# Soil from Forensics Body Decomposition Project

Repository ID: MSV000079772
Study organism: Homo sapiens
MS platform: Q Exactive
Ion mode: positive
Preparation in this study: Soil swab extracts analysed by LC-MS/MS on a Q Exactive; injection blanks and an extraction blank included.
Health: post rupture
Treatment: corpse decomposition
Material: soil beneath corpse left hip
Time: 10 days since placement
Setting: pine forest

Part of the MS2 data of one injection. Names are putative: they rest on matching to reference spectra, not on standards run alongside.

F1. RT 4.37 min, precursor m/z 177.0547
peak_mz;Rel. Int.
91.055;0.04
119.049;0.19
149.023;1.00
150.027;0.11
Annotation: Ion formula C10H9O3+; adduct and structure open.
Fragment ions: 149.023 C8H5O3+ (loss of C2H4); 119.049 C8H7O+ (loss of C2H2O2); 91.055 C7H7+ (loss of C3H2O3)

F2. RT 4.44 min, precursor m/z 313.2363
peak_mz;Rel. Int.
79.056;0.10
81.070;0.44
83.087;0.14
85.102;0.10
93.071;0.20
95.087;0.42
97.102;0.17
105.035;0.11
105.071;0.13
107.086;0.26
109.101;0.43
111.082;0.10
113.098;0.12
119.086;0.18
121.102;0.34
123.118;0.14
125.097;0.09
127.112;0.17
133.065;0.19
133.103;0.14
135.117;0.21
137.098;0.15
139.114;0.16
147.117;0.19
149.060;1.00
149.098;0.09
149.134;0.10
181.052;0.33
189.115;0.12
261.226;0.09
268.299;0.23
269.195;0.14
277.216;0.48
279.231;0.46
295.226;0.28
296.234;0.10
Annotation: Ion formula C18H33O4+; adduct and structure open.
Fragment ions: 295.226 C18H31O3+ (loss of H2O); 277.216 C18H29O2+ (loss of 2 H2O); 149.060 C9H9O2+; 147.117 C11H15+; 135.117 C10H15+; 133.065 C9H9O+; 127.112 C8H15O+; 125.097 C8H13O+; 121.102 C9H13+; 119.086 C9H11+; 111.082 C7H11O+; 109.101 C8H13+; 107.086 C8H11+; 97.102 C7H13+; 85.102 C6H13+; 81.070 C6H9+

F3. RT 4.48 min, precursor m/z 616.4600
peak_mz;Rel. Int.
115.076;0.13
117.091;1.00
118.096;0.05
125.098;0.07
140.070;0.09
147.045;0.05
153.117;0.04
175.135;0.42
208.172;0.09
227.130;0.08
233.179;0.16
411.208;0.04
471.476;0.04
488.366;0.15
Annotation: Ion formula C30H66NO11+; adduct and structure open. Class: Organooxygen compounds.
Fragment ions: 233.179 C15H23NO+•; 175.135 C12H17N+•; 147.045 C9H7O2+; 117.091 C6H13O2+; 115.076 C6H11O2+

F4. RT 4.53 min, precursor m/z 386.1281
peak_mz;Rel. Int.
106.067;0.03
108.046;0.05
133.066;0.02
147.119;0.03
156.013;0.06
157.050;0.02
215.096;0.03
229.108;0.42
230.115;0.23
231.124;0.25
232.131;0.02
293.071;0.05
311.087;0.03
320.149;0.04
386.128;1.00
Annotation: C18H20N5O3S+; most likely C18H19N5O3S as [M+H]+. No structure assigned. Class: Benzene and substituted derivatives.
Structure candidates for C18H19N5O3S [M+H]+, most likely first: Nc1ccc(S(=O)(=O)Nc2nc3ccccc3nc2N2CCOCC2)cc1 0.11; other 0.89
Fragment ions: 386.128 C18H20N5O3S+ precursor; 320.149 C18H18N5O+ (loss of H2O2S); 311.087 C17H15N2O2S+ (loss of CH5N3O); 293.071 C12H13N4O3S+ (loss of C6H7N); 231.124 C12H15N4O+; 230.115 C12H14N4O+•; 229.108 C12H13N4O+; 215.096 C8H15N4OS+; 157.050 C8H5N4+

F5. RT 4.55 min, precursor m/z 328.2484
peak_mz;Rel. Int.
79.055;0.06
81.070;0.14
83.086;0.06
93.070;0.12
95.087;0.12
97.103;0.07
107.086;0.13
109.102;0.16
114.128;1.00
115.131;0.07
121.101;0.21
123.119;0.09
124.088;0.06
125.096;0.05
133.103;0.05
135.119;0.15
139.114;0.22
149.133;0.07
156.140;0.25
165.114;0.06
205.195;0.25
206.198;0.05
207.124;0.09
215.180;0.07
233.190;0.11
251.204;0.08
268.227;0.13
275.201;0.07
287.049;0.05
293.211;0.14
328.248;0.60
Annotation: Ion formula C18H34NO4+; adduct and structure open.
Fragment ions: 328.248 C18H34NO4+ precursor; 293.211 C18H29O3+ (loss of H2O + NH3); 275.201 C18H27O2+ (loss of 2 H2O + NH3); 268.227 C16H30NO2+ (loss of C2H4O2); 233.190 C16H25O+ (loss of C2H9NO3); 215.180 C16H23+; 205.195 C15H25+; 149.133 C11H17+; 125.096 C8H13O+; 121.101 C9H13+; 114.128 C7H16N+; 109.102 C8H13+; 107.086 C8H11+; 93.070 C7H9+; 83.086 C6H11+; 81.070 C6H9+; 79.055 C6H7+

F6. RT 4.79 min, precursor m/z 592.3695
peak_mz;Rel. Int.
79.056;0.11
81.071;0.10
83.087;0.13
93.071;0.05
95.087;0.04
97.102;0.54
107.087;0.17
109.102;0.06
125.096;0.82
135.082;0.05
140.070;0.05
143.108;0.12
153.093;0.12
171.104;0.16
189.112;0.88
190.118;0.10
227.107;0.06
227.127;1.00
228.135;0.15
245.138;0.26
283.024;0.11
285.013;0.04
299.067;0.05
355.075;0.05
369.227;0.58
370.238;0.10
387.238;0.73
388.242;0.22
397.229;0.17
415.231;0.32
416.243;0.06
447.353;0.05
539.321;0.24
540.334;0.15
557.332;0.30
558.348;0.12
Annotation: C29H54NO11+; most likely C29H50O11 as [M+NH4]+. No structure assigned.
Fragment ions: 557.332 C29H49O10+ (loss of H2O + NH3); 539.321 C29H47O9+ (loss of 2 H2O + NH3); 415.231 C21H35O8+; 387.238 C20H35O7+; 370.238 C20H34O6+•; 369.227 C20H33O6+; 245.138 C12H21O5+; 227.127 C12H19O4+; 227.107 C15H15O2+; 189.112 C9H17O4+; 171.104 C12H13N+•; 135.082 C9H11O+; 125.096 C8H13O+; 109.102 C8H13+; 97.102 C7H13+; 95.087 C7H11+; 93.071 C7H9+; 81.071 C6H9+

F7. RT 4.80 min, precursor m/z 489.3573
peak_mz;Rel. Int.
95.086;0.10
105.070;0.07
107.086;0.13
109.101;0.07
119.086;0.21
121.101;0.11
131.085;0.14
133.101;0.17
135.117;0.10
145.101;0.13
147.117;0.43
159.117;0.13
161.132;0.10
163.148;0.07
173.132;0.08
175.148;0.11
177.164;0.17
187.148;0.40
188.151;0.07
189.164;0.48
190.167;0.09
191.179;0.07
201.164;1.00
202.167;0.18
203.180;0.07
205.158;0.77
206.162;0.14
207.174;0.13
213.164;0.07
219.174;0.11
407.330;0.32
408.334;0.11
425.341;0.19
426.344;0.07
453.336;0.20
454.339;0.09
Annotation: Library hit: euscaphic acid; C30H48O5; [M+H]+; CC1CCC2(C(=O)O)CCC3(C)C(=CCC4C5(C)CC(O)C(O)C(C)(C)C5CCC43C)C2C1(C)O. Ambiguous: arjunic acid (CC1(C)CCC2(C(=O)O)CCC3(C)C(=CCC4C5(C)CC(O)C(O)C(C)(C)C5CCC43C)C2C1O) fits too. Belongs to Lipids and lipid-like molecules / Prenol lipids.
Fragment ions: 425.341 C29H45O2+ (loss of CH2O2 + H2O); 407.330 C29H43O+ (loss of CH6O4); 219.174 C15H23O+; 213.164 C16H21+; 207.174 C14H23O+; 205.158 C14H21O+; 201.164 C15H21+; 191.179 C14H23+; 189.164 C14H21+; 187.148 C14H19+; 177.164 C13H21+; 175.148 C13H19+; 173.132 C13H17+; 161.132 C12H17+; 159.117 C12H15+; 147.117 C11H15+; 145.101 C11H13+; 135.117 C10H15+; 133.101 C10H13+; 131.085 C10H11+; 121.101 C9H13+; 119.086 C9H11+; 109.101 C8H13+; 107.086 C8H11+; 105.070 C8H9+

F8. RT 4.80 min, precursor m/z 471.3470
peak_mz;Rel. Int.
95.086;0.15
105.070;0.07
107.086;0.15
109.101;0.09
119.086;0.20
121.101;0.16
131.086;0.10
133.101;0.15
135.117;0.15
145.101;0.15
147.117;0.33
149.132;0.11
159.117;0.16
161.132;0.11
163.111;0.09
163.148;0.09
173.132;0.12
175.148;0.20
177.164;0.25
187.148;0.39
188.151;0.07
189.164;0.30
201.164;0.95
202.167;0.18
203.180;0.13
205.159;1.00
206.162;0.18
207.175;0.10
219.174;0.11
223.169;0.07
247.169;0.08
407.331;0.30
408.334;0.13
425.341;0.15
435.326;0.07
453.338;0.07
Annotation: Ion formula C30H47O4+; adduct and structure open. Class: Prenol lipids.
Structure candidates, most likely first: euscaphic acid, CC1CCC2(C(=O)O)CCC3(C)C(=CCC4C5(C)CC(O)C(O)C(C)(C)C5CCC43C)C2C1(C)O as [M+H-H2O]+ 0.30; Goreishic acid I, CC1=C2C3=CCC4C5(C)CC(O)C(O)C(C)(C)C5CCC4(C)C3(C)CCC2(C(=O)O)CCC1C as [M+H]+ 0.04; 3-Oxopomolic acid, CC1CCC2(C(=O)O)CCC3(C)C(=CCC4C5(C)CCC(=O)C(C)(C)C5CCC43C)C2C1(C)O as [M+H]+ 0.03; other 0.63
Fragment ions: 453.338 C30H45O3+ (loss of H2O); 435.326 C30H43O2+ (loss of 2 H2O); 425.341 C29H45O2+ (loss of CH2O2); 407.331 C29H43O+ (loss of CH2O2 + H2O); 247.169 C16H23O2+; 223.169 C14H23O2+; 219.174 C15H23O+; 207.175 C14H23O+; 205.159 C14H21O+; 203.180 C15H23+; 201.164 C15H21+; 189.164 C14H21+; 187.148 C14H19+; 177.164 C13H21+; 175.148 C13H19+; 173.132 C13H17+; 163.148 C12H19+; 163.111 C11H15O+; 161.132 C12H17+; 159.117 C12H15+; 149.132 C11H17+; 147.117 C11H15+; 145.101 C11H13+; 135.117 C10H15+; 133.101 C10H13+; 131.086 C10H11+; 121.101 C9H13+; 119.086 C9H11+; 109.101 C8H13+; 107.086 C8H11+; 105.070 C8H9+; 95.086 C7H11+

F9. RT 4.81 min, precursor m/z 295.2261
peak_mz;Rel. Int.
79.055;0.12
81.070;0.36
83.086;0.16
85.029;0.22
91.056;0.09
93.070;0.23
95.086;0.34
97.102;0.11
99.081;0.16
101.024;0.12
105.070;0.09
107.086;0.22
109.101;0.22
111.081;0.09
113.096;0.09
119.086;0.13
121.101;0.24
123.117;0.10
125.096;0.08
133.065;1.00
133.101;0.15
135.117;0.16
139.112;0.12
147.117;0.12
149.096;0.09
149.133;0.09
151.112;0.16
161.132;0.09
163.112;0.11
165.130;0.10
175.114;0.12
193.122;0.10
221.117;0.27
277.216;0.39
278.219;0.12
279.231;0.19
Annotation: Ion formula C18H31O3+; adduct and structure open.
Fragment ions: 277.216 C18H29O2+ (loss of H2O); 193.122 C12H17O2+; 163.112 C11H15O+; 161.132 C12H17+; 151.112 C10H15O+; 149.133 C11H17+; 149.096 C10H13O+; 147.117 C11H15+; 139.112 C9H15O+; 135.117 C10H15+; 133.101 C10H13+; 133.065 C9H9O+; 125.096 C8H13O+; 123.117 C9H15+; 121.101 C9H13+; 119.086 C9H11+; 113.096 C7H13O+; 111.081 C7H11O+; 109.101 C8H13+; 107.086 C8H11+; 105.070 C8H9+; 101.024 C4H5O3+; 99.081 C6H11O+; 97.102 C7H13+; 95.086 C7H11+; 93.070 C7H9+; 85.029 C4H5O2+; 83.086 C6H11+; 81.070 C6H9+; 79.055 C6H7+

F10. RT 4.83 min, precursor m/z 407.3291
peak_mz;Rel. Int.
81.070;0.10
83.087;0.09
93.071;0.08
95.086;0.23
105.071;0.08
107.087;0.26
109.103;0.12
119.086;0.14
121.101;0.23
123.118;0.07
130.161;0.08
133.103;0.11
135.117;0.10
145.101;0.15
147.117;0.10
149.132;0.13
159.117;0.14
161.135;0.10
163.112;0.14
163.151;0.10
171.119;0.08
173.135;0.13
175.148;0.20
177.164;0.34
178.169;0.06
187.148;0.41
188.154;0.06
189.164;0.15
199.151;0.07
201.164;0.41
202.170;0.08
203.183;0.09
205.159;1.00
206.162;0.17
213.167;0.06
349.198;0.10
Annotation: Ion formula C29H43O+; adduct and structure open.
Fragment ions: 205.159 C14H21O+; 201.164 C15H21+; 189.164 C14H21+; 187.148 C14H19+; 177.164 C13H21+; 175.148 C13H19+; 163.112 C11H15O+; 159.117 C12H15+; 149.132 C11H17+; 147.117 C11H15+; 145.101 C11H13+; 135.117 C10H15+; 121.101 C9H13+; 119.086 C9H11+; 95.086 C7H11+; 81.070 C6H9+

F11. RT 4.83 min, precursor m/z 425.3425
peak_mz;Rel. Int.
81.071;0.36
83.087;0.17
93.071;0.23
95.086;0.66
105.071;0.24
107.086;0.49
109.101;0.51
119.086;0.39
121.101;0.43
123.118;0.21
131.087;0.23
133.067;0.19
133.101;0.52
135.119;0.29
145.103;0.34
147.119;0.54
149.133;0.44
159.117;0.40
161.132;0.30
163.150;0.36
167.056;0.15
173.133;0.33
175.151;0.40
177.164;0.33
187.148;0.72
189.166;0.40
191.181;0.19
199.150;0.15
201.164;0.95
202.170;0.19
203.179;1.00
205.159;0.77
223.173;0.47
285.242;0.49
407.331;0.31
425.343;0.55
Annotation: Ion formula C29H45O2+; adduct and structure open. Class: Prenol lipids. Possibly an in-source product of F7.
Fragment ions: 425.343 C29H45O2+ precursor; 407.331 C29H43O+ (loss of H2O); 205.159 C14H21O+; 203.179 C15H23+; 201.164 C15H21+; 187.148 C14H19+; 177.164 C13H21+; 173.133 C13H17+; 161.132 C12H17+; 159.117 C12H15+; 149.133 C11H17+; 133.101 C10H13+; 123.118 C9H15+; 121.101 C9H13+; 119.086 C9H11+; 109.101 C8H13+; 107.086 C8H11+; 95.086 C7H11+; 81.071 C6H9+

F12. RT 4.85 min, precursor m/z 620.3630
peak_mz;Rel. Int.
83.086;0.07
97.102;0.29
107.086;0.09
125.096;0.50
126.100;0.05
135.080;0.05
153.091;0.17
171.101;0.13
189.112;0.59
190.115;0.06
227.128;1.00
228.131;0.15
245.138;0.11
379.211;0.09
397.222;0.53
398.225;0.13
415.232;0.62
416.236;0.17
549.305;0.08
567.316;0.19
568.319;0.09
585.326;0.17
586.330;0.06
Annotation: Tentative composition C30H54NO12+.
Fragment ions: 585.326 C30H49O11+ (loss of H2O + NH3); 567.316 C30H47O10+ (loss of 2 H2O + NH3); 549.305 C30H45O9+ (loss of H9NO3); 415.232 C21H35O8+; 397.222 C21H33O7+; 245.138 C12H21O5+; 227.128 C12H19O4+; 189.112 C9H17O4+; 171.101 C9H15O3+; 153.091 C9H13O2+; 135.080 C9H11O+; 125.096 C8H13O+; 107.086 C8H11+; 97.102 C7H13+; 83.086 C6H11+

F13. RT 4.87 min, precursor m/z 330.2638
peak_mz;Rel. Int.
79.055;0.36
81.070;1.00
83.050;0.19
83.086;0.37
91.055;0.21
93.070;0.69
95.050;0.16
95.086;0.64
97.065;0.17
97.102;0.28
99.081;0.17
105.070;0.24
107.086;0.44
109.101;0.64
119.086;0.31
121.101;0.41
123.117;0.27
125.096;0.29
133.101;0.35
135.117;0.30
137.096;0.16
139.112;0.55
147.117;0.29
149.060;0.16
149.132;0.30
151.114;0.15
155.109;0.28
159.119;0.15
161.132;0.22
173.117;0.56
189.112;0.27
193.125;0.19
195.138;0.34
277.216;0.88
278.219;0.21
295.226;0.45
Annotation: C18H36NO4+; most likely C18H32O4 as [M+NH4]+. No structure assigned.
Fragment ions: 295.226 C18H31O3+ (loss of H2O + NH3); 277.216 C18H29O2+ (loss of 2 H2O + NH3); 189.112 C9H17O4+; 173.117 C9H17O3+; 161.132 C12H17+; 149.132 C11H17+; 149.060 C9H9O2+; 147.117 C11H15+; 139.112 C9H15O+; 137.096 C9H13O+; 135.117 C10H15+; 133.101 C10H13+; 125.096 C8H13O+; 123.117 C9H15+; 121.101 C9H13+; 119.086 C9H11+; 109.101 C8H13+; 107.086 C8H11+; 105.070 C8H9+; 99.081 C6H11O+; 97.102 C7H13+; 97.065 C6H9O+; 95.086 C7H11+; 95.050 C6H7O+; 93.070 C7H9+; 91.055 C7H7+; 83.086 C6H11+; 83.050 C5H7O+; 81.070 C6H9+; 79.055 C6H7+

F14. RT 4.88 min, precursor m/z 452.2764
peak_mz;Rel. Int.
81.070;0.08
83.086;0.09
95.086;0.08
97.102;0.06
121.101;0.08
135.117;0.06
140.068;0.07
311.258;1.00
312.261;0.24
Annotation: Level 3: LPE 16:1 | C21H42NO7P | [M+H]+.
Fragment ions: 311.258 C19H35O3+; 135.117 C10H15+; 121.101 C9H13+; 97.102 C7H13+; 95.086 C7H11+; 83.086 C6H11+; 81.070 C6H9+

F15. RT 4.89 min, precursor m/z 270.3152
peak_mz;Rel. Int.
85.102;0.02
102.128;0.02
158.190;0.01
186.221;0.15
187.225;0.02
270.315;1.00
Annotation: Ion formula C18H40N+; adduct and structure open. Class: Organonitrogen compounds.
Fragment ions: 270.315 C18H40N+ precursor; 186.221 C12H28N+ (loss of C6H12); 158.190 C10H24N+; 102.128 C6H16N+; 85.102 C6H13+

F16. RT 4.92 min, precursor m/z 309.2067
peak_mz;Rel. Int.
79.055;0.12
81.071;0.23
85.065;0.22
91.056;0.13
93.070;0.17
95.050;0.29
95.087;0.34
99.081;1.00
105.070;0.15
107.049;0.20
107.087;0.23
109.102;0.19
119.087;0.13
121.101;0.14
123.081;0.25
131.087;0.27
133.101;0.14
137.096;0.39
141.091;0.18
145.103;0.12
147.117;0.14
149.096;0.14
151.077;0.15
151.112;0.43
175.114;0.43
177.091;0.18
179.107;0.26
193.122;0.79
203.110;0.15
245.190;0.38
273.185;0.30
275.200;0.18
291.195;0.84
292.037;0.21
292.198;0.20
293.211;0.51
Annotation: Ion formula C18H29O4+; adduct and structure open.
Fragment ions: 291.195 C18H27O3+ (loss of H2O); 273.185 C18H25O2+ (loss of 2 H2O); 245.190 C17H25O+ (loss of CH2O2 + H2O); 193.122 C12H17O2+; 179.107 C11H15O2+; 177.091 C11H13O2+; 151.112 C10H15O+; 149.096 C10H13O+; 147.117 C11H15+; 141.091 C8H13O2+; 137.096 C9H13O+; 133.101 C10H13+; 123.081 C8H11O+; 121.101 C9H13+; 109.102 C8H13+; 107.049 C7H7O+; 105.070 C8H9+; 99.081 C6H11O+; 95.050 C6H7O+; 93.070 C7H9+; 85.065 C5H9O+; 79.055 C6H7+

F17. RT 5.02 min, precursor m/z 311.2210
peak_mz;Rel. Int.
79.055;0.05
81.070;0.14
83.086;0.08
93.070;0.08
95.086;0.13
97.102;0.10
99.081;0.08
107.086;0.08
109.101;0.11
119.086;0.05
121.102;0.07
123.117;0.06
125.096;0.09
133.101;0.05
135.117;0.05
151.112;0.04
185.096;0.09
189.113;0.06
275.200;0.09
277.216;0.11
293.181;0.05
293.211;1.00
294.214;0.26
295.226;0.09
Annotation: Ion formula C18H31O4+; adduct and structure open.
Fragment ions: 293.211 C18H29O3+ (loss of H2O); 275.200 C18H27O2+ (loss of 2 H2O); 189.113 C9H17O4+; 151.112 C10H15O+; 135.117 C10H15+; 133.101 C10H13+; 125.096 C8H13O+; 123.117 C9H15+; 121.102 C9H13+; 119.086 C9H11+; 109.101 C8H13+; 107.086 C8H11+; 99.081 C6H11O+; 97.102 C7H13+; 95.086 C7H11+; 93.070 C7H9+; 83.086 C6H11+; 81.070 C6H9+; 79.055 C6H7+

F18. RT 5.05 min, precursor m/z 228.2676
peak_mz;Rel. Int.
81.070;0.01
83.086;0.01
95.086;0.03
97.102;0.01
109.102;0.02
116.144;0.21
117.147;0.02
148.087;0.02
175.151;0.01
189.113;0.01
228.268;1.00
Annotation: Ion formula C15H34N+; adduct and structure open. Class: Organonitrogen compounds.
Fragment ions: 228.268 C15H34N+ precursor; 116.144 C7H18N+; 97.102 C7H13+; 83.086 C6H11+
